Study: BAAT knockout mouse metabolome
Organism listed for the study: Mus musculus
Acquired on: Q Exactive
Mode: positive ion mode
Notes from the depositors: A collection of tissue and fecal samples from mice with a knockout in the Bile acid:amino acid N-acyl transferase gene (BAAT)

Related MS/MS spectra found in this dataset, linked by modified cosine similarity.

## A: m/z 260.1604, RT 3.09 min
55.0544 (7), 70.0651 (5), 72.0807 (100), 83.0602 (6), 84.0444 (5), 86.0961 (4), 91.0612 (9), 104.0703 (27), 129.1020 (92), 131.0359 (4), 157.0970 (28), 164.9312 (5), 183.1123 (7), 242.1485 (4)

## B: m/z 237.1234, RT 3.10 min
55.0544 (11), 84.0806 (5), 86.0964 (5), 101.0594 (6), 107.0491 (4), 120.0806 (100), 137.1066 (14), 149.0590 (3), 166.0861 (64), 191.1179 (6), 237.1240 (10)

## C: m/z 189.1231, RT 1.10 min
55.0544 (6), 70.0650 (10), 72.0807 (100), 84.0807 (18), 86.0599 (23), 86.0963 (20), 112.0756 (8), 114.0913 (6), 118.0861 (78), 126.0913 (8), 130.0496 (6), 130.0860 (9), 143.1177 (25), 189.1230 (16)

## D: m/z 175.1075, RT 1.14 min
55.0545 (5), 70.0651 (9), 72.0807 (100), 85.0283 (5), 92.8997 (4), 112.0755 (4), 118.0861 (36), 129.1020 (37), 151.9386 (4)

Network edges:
C = D +CH2 (14.0156)
A = D +C4H7NO (85.0529)
B = C +C4 (48.0003)

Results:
D: [M+H]+ of Gly-Val (C7H14N2O3); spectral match. N(C(=O)CN)C(C(=O)O)C(C)C
C: Ion formula C8H17N2O3+; adduct and structure open. Possibly formed in the source.
A: Ion C11H22N3O4+, likely [M+H]+ of C11H21N3O4; structure open.
B: Level 3: related to the [M+H]+ ion of Glycyl-L-phenylalanine, NCC(=O)NC(Cc1ccccc1)C(=O)O, with +CH2 (+14.0157 Da). 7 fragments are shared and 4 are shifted. So [M+H]+ of C12H16N2O3. Treat the relationship as a lead only.
